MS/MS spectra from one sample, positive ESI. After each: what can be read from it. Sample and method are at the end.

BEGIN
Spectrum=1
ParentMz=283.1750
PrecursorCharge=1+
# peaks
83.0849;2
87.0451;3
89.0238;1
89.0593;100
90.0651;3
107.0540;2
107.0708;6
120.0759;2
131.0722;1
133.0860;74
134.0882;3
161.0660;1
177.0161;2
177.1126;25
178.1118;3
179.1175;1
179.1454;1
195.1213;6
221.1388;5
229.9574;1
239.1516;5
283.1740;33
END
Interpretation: Hexaethylene glycol, C12H26O7, [M+H]+, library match (level 2). SMILES OCCOCCOCCOCCOCCOCCO. Observed at 135 s.
Peak formulas, by exact mass: m/z 283.1740 C12H27O7+ precursor; m/z 177.1126 C8H17O4+; m/z 133.0860 C6H13O3+; m/z 89.0593 C4H9O2+

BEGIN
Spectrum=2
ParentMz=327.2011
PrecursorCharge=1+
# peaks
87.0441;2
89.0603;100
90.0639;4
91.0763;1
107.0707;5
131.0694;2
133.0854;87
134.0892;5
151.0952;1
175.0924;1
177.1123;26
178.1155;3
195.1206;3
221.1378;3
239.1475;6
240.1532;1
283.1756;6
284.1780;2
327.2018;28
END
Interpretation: The ion is C14H31O8+. Observed at 142 s.
Peak formulas, by exact mass: m/z 327.2018 C14H31O8+ precursor; m/z 283.1756 C12H27O7+; m/z 239.1475 C10H23O6+; m/z 177.1123 C8H17O4+; m/z 133.0854 C6H13O3+; m/z 107.0707 C4H11O3+; m/z 89.0603 C4H9O2+

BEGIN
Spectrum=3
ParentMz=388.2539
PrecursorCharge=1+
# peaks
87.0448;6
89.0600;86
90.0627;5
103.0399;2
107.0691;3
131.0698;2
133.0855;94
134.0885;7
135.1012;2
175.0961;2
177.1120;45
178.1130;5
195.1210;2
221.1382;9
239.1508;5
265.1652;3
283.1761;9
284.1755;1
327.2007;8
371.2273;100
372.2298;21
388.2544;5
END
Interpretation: Octaethylene glycol, OCCOCCOCCOCCOCCOCCOCCOCCO; C16H34O9, [M+NH4]+. No standard was run. Observed at 146 s.
Ranked candidates for C16H34O9 [M+NH4]+: Octaethylene glycol, OCCOCCOCCOCCOCCOCCOCCOCCO, p=0.91; other, p=0.09
Peak formulas, by exact mass: m/z 388.2544 C16H38NO9+ precursor; m/z 371.2273 C16H35O9+; m/z 327.2007 C14H31O8+; m/z 283.1761 C12H27O7+; m/z 177.1120 C8H17O4+; m/z 133.0855 C6H13O3+; m/z 89.0600 C4H9O2+; m/z 87.0448 C4H7O2+

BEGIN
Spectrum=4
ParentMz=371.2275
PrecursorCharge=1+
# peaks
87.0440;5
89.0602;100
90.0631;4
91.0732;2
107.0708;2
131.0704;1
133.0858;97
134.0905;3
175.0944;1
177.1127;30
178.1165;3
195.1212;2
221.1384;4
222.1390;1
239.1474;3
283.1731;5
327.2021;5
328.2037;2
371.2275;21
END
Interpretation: Octaethylene glycol, OCCOCCOCCOCCOCCOCCOCCOCCO; C16H34O9, [M+H]+. No standard was run. Observed at 147 s.
Ranked candidates for C16H34O9 [M+H]+: Octaethylene glycol, OCCOCCOCCOCCOCCOCCOCCOCCO, p=0.92; other, p=0.08
Peak formulas, by exact mass: m/z 371.2275 C16H35O9+ precursor; m/z 327.2021 C14H31O8+; m/z 221.1384 C10H21O5+; m/z 177.1127 C8H17O4+; m/z 133.0858 C6H13O3+; m/z 89.0602 C4H9O2+; m/z 87.0440 C4H7O2+

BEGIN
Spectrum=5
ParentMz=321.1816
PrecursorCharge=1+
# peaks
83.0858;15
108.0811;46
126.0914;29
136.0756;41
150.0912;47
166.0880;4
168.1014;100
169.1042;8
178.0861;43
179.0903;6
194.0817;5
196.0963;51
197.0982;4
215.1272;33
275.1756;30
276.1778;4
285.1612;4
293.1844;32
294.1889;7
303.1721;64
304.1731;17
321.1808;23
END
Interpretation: Likely formula C17H24N2O4 ([M+H]+, ion C17H25N2O4+). Observed at 170 s.
Peak formulas, by exact mass: m/z 321.1808 C17H25N2O4+ precursor; m/z 303.1721 C17H23N2O3+; m/z 293.1844 C16H25N2O3+; m/z 285.1612 C17H21N2O2+; m/z 275.1756 C16H23N2O2+; m/z 215.1272 C11H19O4+; m/z 196.0963 C10H14NO3+; m/z 194.0817 C10H12NO3+; m/z 178.0861 C10H12NO2+; m/z 168.1014 C9H14NO2+; m/z 150.0912 C9H12NO+; m/z 136.0756 C8H10NO+; m/z 126.0914 C7H12NO+; m/z 108.0811 C7H10N+; m/z 83.0858 C6H11+

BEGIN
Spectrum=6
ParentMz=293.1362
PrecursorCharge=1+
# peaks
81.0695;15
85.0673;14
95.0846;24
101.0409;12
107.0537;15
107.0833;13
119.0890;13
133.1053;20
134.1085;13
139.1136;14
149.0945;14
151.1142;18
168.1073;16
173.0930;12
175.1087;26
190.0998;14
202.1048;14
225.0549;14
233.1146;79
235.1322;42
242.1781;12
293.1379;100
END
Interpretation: The ion is C14H22NaO5+. Observed at 187 s.
Ranked candidates for C14H22O5 [M+Na]+: CC(=O)OCC1C2(C)CCC(O2)C1(C)COC(C)=O, p=0.14; CC(=O)OC1OC2(C)CCC3C(C)CCCC13OO2, p=0.05; other, p=0.81
Peak formulas, by exact mass: m/z 293.1379 C14H22NaO5+ precursor; m/z 235.1322 C14H19O3+; m/z 233.1146 C12H18NaO3+; m/z 190.0998 C12H14O2+•; m/z 175.1087 C10H16NaO+; m/z 173.0930 C10H14NaO+; m/z 149.0945 C8H14NaO+; m/z 134.1085 C10H14+•; m/z 95.0846 C7H11+; m/z 81.0695 C6H9+

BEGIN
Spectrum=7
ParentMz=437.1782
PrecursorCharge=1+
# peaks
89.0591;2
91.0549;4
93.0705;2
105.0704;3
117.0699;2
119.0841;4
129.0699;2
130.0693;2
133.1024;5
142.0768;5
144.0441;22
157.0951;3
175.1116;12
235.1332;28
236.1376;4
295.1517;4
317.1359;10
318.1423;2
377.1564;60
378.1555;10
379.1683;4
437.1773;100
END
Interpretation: Likely formula C20H30O9 ([M+Na]+, ion C20H30NaO9+). Class: Carboxylic acids and derivatives. Observed at 188 s.
Ranked candidates for C20H30O9 [M+Na]+: C=C(CCOC(C)=O)CC1CC(OC(C)=O)C(OC(C)=O)C(CCOC(C)=O)O1, p=0.11; CC(=O)OC(C)CC(CC(CC1CC2CC(CC(=O)O2)O1)OC(C)=O)OC(C)=O (in silico), p=0.09; CC(=O)OC(C)CC(CC(CC1CC(OC(C)=O)C=CO1)OC(C)=O)OC(C)=O (in silico), p=0.05; C=CC(CC(COC(C)=O)OC(C)=O)OC(C=C)CC(COC(C)=O)OC(C)=O, p=0.04; other, p=0.71
Peak formulas, by exact mass: m/z 437.1773 C20H30NaO9+ precursor; m/z 377.1564 C18H26NaO7+; m/z 317.1359 C16H22NaO5+; m/z 295.1517 C14H24NaO5+; m/z 235.1332 C14H19O3+; m/z 175.1116 C12H15O+; m/z 105.0704 C8H9+; m/z 91.0549 C7H7+

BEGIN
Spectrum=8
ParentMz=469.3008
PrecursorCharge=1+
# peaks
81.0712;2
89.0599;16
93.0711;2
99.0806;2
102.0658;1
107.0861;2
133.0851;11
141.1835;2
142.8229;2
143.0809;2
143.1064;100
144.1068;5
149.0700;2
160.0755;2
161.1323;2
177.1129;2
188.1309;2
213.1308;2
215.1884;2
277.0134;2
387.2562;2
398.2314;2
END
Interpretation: The ion is C22H45O10+. Observed at 189 s.
Peak formulas, by exact mass: m/z 143.1064 C8H15O2+; m/z 133.0851 C6H13O3+; m/z 89.0599 C4H9O2+

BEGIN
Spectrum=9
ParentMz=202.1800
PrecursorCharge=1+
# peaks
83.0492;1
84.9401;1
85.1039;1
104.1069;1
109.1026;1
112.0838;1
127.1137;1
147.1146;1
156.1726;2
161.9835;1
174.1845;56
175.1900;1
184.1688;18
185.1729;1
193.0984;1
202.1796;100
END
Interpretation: Likely formula C11H23NO2 ([M+H]+, ion C11H24NO2+). Observed at 197 s.
Ranked candidates for C11H23NO2 [M+H]+: CCCCCCCCN(C=O)CCO (in silico), p=0.18; other, p=0.82
Peak formulas, by exact mass: m/z 202.1796 C11H24NO2+ precursor; m/z 184.1688 C11H22NO+; m/z 174.1845 C10H24NO+

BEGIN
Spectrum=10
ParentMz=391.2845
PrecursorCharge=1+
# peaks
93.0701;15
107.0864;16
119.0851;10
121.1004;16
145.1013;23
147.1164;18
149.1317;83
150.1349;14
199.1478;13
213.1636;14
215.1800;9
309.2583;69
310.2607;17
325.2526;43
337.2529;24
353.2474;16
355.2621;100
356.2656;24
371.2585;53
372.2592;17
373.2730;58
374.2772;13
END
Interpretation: Likely formula C24H38O4 ([M+H]+, ion C24H39O4+). Observed at 228 s.
Ranked candidates for C24H38O4 [M+H]+: 12-Ketolithocholic acid, CC(CCC(=O)O)C1CCC2C3CCC4CC(O)CCC4(C)C3CC(=O)C12C, p=0.20; 3beta-Hydroxy-11-oxo-5beta-cholan-24-oic Acid, CC(CCC(=O)O)C1CCC2C3CCC4CC(O)CCC4(C)C3C(=O)CC12C, p=0.06; 3a,7k-chenodeoxy-cholic-acid, CC(CCC(=O)O)C1CCC2C3C(=O)CC4CC(O)CCC4(C)C3CCC12C, p=0.06; 7beta-Hydroxy-12-oxo-5beta-cholan-24-oic Acid, CC(CCC(=O)O)C1CCC2C3C(O)CC4CCCCC4(C)C3CC(=O)C12C, p=0.03; other, p=0.65
Peak formulas, by exact mass: m/z 373.2730 C24H37O3+; m/z 355.2621 C24H35O2+; m/z 337.2529 C24H33O+; m/z 325.2526 C23H33O+; m/z 309.2583 C23H33+; m/z 215.1800 C16H23+; m/z 213.1636 C16H21+; m/z 199.1478 C15H19+; m/z 149.1317 C11H17+; m/z 147.1164 C11H15+; m/z 145.1013 C11H13+; m/z 121.1004 C9H13+; m/z 119.0851 C9H11+; m/z 107.0864 C8H11+; m/z 93.0701 C7H9+

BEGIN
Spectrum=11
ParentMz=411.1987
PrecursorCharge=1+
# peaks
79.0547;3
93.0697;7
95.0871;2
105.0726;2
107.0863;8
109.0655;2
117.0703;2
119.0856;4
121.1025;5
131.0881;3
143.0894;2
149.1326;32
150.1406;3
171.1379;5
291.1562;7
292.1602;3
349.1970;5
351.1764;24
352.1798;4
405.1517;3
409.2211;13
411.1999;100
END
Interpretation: Likely formula C19H32O8 ([M+Na]+, ion C19H32NaO8+). Observed at 231 s.
Peak formulas, by exact mass: m/z 411.1999 C19H32NaO8+ precursor; m/z 351.1764 C17H28NaO6+; m/z 349.1970 C18H30NaO5+; m/z 291.1562 C15H24NaO4+; m/z 171.1379 C10H19O2+; m/z 149.1326 C11H17+; m/z 119.0856 C9H11+; m/z 117.0703 C9H9+; m/z 109.0655 C7H9O+; m/z 107.0863 C8H11+; m/z 93.0697 C7H9+; m/z 79.0547 C6H7+

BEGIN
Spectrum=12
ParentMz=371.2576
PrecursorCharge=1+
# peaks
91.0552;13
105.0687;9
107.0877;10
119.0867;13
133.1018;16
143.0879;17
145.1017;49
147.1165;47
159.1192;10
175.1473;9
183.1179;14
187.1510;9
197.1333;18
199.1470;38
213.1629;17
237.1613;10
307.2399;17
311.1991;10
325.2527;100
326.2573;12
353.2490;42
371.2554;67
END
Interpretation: The ion is C24H35O3+. Class: Steroids and steroid derivatives. Possibly an in-source product of scan 10. Observed at 231 s.
Peak formulas, by exact mass: m/z 371.2554 C24H35O3+ precursor; m/z 353.2490 C24H33O2+; m/z 325.2527 C23H33O+; m/z 311.1991 C21H27O2+; m/z 307.2399 C23H31+; m/z 213.1629 C16H21+; m/z 199.1470 C15H19+; m/z 197.1333 C15H17+; m/z 183.1179 C14H15+; m/z 175.1473 C13H19+; m/z 147.1165 C11H15+; m/z 145.1017 C11H13+; m/z 133.1018 C10H13+; m/z 91.0552 C7H7+

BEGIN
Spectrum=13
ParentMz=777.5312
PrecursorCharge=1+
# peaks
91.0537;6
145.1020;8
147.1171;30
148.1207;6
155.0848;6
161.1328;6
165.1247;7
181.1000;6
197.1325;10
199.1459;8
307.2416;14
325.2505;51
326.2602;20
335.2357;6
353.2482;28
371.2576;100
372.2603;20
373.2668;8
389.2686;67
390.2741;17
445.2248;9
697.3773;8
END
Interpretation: The ion is C48H73O8+. Observed at 231 s.
Peak formulas, by exact mass: m/z 445.2248 C25H33O7+; m/z 389.2686 C24H37O4+; m/z 371.2576 C24H35O3+; m/z 353.2482 C24H33O2+; m/z 335.2357 C24H31O+; m/z 326.2602 C23H34O+•; m/z 325.2505 C23H33O+; m/z 307.2416 C23H31+; m/z 197.1325 C15H17+; m/z 181.1000 C14H13+; m/z 161.1328 C12H17+; m/z 155.0848 C12H11+; m/z 147.1171 C11H15+; m/z 145.1020 C11H13+; m/z 91.0537 C7H7+

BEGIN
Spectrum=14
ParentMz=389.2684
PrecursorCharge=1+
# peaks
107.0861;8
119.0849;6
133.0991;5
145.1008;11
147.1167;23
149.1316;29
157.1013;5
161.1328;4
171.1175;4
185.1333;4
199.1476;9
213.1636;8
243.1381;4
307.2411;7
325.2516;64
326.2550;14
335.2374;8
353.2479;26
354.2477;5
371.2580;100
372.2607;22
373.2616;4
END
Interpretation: The ion is C24H37O4+. Observed at 232 s.
Peak formulas, by exact mass: m/z 371.2580 C24H35O3+; m/z 353.2479 C24H33O2+; m/z 335.2374 C24H31O+; m/z 325.2516 C23H33O+; m/z 307.2411 C23H31+; m/z 243.1381 C16H19O2+; m/z 213.1636 C16H21+; m/z 199.1476 C15H19+; m/z 185.1333 C14H17+; m/z 171.1175 C13H15+; m/z 161.1328 C12H17+; m/z 157.1013 C12H13+; m/z 149.1316 C11H17+; m/z 147.1167 C11H15+; m/z 145.1008 C11H13+; m/z 119.0849 C9H11+; m/z 107.0861 C8H11+

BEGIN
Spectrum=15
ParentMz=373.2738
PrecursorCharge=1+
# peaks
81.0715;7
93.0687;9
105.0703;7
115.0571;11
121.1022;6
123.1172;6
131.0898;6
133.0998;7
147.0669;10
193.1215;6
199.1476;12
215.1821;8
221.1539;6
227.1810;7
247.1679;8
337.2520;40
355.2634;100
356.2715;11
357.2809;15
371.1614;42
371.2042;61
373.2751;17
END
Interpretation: The ion is C24H37O3+. Observed at 246 s.
Peak formulas, by exact mass: m/z 373.2751 C24H37O3+ precursor; m/z 356.2715 C24H36O2+•; m/z 355.2634 C24H35O2+; m/z 337.2520 C24H33O+; m/z 247.1679 C16H23O2+; m/z 221.1539 C14H21O2+; m/z 199.1476 C15H19+; m/z 193.1215 C12H17O2+; m/z 123.1172 C9H15+; m/z 121.1022 C9H13+; m/z 105.0703 C8H9+

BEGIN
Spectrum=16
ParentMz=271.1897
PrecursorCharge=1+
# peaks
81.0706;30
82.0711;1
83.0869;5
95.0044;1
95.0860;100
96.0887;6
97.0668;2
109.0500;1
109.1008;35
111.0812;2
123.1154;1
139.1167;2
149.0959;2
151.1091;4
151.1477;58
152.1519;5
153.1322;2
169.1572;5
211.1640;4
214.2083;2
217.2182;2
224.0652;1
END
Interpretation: Likely formula C15H26O4 ([M+H]+, ion C15H27O4+). Observed at 250 s.
Ranked candidates for C15H26O4 [M+H]+: [(Z)-2-acetyloxyundec-5-enyl] acetate, CCCCCC=CCCC(COC(C)=O)OC(C)=O, p=0.08; CC(=O)OCCC1C(C)(C)CCCC1(C)OC(C)=O, p=0.04; CCCCCC=CCC(CCOC(C)=O)OC(C)=O (in silico), p=0.03; other, p=0.85
Peak formulas, by exact mass: m/z 151.1477 C11H19+; m/z 109.1008 C8H13+; m/z 95.0860 C7H11+; m/z 81.0706 C6H9+

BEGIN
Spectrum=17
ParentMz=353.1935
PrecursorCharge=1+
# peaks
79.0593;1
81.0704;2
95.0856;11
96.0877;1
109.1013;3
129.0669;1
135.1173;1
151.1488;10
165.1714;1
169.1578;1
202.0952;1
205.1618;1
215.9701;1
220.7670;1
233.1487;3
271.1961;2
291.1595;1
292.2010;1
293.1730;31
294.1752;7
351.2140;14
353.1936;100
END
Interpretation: Likely formula C17H30O6 ([M+Na]+, ion C17H30NaO6+). Observed at 251 s.
Ranked candidates for C17H30O6 [M+Na]+: (3,7-diacetyloxy-2,8-dimethylnonan-5-yl) acetate, CC(=O)OC(CC(OC(C)=O)C(C)C)CC(OC(C)=O)C(C)C, p=0.11; 2,2-bis(acetyloxymethyl)nonyl acetate, CCCCCCCC(COC(C)=O)(COC(C)=O)COC(C)=O, p=0.11; other, p=0.78
Peak formulas, by exact mass: m/z 353.1936 C17H30NaO6+ precursor; m/z 293.1730 C15H26NaO4+; m/z 169.1578 C11H21O+; m/z 151.1488 C11H19+; m/z 109.1013 C8H13+; m/z 95.0856 C7H11+; m/z 81.0704 C6H9+

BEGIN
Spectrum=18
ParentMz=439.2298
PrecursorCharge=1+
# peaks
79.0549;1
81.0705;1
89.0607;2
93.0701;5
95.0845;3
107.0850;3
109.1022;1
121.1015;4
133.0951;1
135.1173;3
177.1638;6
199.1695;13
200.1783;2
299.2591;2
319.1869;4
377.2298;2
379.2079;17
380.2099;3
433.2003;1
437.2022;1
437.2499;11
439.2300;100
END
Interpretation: Likely formula C21H36O8 ([M+Na]+, ion C21H36NaO8+). Observed at 258 s.
Peak formulas, by exact mass: m/z 439.2300 C21H36NaO8+ precursor; m/z 379.2079 C19H32NaO6+; m/z 377.2298 C20H34NaO5+; m/z 319.1869 C17H28NaO4+; m/z 299.2591 C18H35O3+; m/z 199.1695 C12H23O2+; m/z 177.1638 C13H21+; m/z 135.1173 C10H15+; m/z 121.1015 C9H13+; m/z 107.0850 C8H11+; m/z 95.0845 C7H11+; m/z 93.0701 C7H9+; m/z 89.0607 C4H9O2+; m/z 81.0705 C6H9+; m/z 79.0549 C6H7+

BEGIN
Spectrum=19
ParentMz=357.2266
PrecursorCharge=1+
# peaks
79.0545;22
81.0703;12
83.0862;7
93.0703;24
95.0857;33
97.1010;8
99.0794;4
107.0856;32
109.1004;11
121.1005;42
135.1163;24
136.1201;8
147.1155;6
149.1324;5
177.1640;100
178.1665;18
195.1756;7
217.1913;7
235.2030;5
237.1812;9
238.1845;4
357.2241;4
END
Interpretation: Likely formula C19H32O6 ([M+H]+, ion C19H33O6+). Observed at 259 s.
Peak formulas, by exact mass: m/z 357.2241 C19H33O6+ precursor; m/z 195.1756 C13H23O+; m/z 177.1640 C13H21+; m/z 149.1324 C11H17+; m/z 135.1163 C10H15+; m/z 121.1005 C9H13+; m/z 109.1004 C8H13+; m/z 107.0856 C8H11+; m/z 99.0794 C6H11O+; m/z 97.1010 C7H13+; m/z 95.0857 C7H11+; m/z 93.0703 C7H9+; m/z 83.0862 C6H11+; m/z 81.0703 C6H9+; m/z 79.0545 C6H7+

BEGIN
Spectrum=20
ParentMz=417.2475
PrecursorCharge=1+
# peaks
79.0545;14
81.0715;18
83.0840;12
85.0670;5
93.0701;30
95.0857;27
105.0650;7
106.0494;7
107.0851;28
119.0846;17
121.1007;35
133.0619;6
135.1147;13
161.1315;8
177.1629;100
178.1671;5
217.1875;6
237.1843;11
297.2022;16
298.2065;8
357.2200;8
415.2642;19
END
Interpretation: Likely formula C21H36O8 ([M+H]+, ion C21H37O8+). Observed at 259 s.
Peak formulas, by exact mass: m/z 237.1843 C15H25O2+; m/z 177.1629 C13H21+; m/z 161.1315 C12H17+; m/z 121.1007 C9H13+; m/z 119.0846 C9H11+; m/z 107.0851 C8H11+; m/z 95.0857 C7H11+; m/z 93.0701 C7H9+; m/z 79.0545 C6H7+

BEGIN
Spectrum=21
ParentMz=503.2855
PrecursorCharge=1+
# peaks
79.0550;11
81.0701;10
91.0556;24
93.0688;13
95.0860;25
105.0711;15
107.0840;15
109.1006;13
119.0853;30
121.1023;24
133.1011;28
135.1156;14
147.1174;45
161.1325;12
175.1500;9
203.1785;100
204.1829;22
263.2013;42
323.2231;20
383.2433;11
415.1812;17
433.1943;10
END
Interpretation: The ion is C25H43O10+. Another ion of the same compound would help confirm this. Observed at 263 s.
Peak formulas, by exact mass: m/z 383.2433 C21H35O6+; m/z 323.2231 C19H31O4+; m/z 263.2013 C17H27O2+; m/z 203.1785 C15H23+; m/z 161.1325 C12H17+; m/z 147.1174 C11H15+; m/z 133.1011 C10H13+; m/z 119.0853 C9H11+; m/z 109.1006 C8H13+; m/z 95.0860 C7H11+; m/z 93.0688 C7H9+; m/z 81.0701 C6H9+; m/z 79.0550 C6H7+

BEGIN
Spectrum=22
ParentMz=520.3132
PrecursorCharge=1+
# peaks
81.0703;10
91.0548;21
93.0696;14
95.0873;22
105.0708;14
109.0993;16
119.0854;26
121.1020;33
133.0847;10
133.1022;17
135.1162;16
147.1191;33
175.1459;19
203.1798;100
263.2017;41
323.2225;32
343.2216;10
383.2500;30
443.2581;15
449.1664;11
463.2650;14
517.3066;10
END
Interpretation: The ion is C25H46NO10+. Observed at 265 s.
Peak formulas, by exact mass: m/z 323.2225 C19H31O4+; m/z 263.2017 C17H27O2+; m/z 203.1798 C15H23+; m/z 135.1162 C10H15+; m/z 121.1020 C9H13+; m/z 119.0854 C9H11+; m/z 105.0708 C8H9+; m/z 93.0696 C7H9+; m/z 91.0548 C7H7+; m/z 81.0703 C6H9+

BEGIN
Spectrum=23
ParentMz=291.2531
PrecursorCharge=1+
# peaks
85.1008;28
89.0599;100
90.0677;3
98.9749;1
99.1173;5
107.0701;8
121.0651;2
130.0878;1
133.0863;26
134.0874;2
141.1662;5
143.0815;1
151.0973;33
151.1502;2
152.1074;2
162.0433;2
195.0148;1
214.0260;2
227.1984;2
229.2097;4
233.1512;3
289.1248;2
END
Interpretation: Likely formula C16H34O4 ([M+H]+, ion C16H35O4+). Observed at 274 s.
Ranked candidates for C16H34O4 [M+H]+: 2-[2-(2-decoxyethoxy)ethoxy]ethanol, CCCCCCCCCCOCCOCCOCCO, p=0.30; 2-[2-[2-(8-methylnonoxy)ethoxy]ethoxy]ethanol, CC(C)CCCCCCCOCCOCCOCCO, p=0.16; 2-[2-[2-(7-methylnonoxy)ethoxy]ethoxy]ethanol, CCC(C)CCCCCCOCCOCCOCCO, p=0.06; 2-[2-[2-(3-methylnonoxy)ethoxy]ethoxy]ethanol, CCCCCCC(C)CCOCCOCCOCCO, p=0.06; other, p=0.42
Peak formulas, by exact mass: m/z 151.0973 C6H15O4+; m/z 107.0701 C4H11O3+; m/z 99.1173 C7H15+; m/z 85.1008 C6H13+

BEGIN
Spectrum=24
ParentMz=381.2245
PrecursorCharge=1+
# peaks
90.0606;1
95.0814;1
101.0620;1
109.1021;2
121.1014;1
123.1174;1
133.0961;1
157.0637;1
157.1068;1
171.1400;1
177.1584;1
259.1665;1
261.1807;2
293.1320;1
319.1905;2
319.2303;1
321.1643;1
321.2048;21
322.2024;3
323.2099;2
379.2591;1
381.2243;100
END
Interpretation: Likely formula C19H34O6 ([M+Na]+, ion C19H34NaO6+). Observed at 281 s.
Peak formulas, by exact mass: m/z 381.2243 C19H34NaO6+ precursor; m/z 261.1807 C15H26NaO2+; m/z 121.1014 C9H13+; m/z 109.1021 C8H13+

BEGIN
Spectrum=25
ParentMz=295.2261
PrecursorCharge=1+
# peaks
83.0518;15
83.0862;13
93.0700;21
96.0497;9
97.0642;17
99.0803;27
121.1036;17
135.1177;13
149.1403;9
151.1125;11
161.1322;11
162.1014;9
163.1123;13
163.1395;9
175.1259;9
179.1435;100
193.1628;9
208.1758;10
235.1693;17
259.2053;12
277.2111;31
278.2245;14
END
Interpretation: The ion is C18H31O3+. Observed at 287 s.
Peak formulas, by exact mass: m/z 278.2245 C18H30O2+•; m/z 259.2053 C18H27O+; m/z 235.1693 C15H23O2+; m/z 179.1435 C12H19O+; m/z 163.1123 C11H15O+; m/z 161.1322 C12H17+; m/z 151.1125 C10H15O+; m/z 135.1177 C10H15+; m/z 99.0803 C6H11O+; m/z 97.0642 C6H9O+; m/z 93.0700 C7H9+; m/z 83.0862 C6H11+

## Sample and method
Species: Homo sapiens
Acquired on: maXis
This injection: material: feces (swab extract); method: RP C18 LC-MS/MS positive, maXis qTOF; extract: 90% ethanol
Data set: AMG 500 antibiotics 09222016
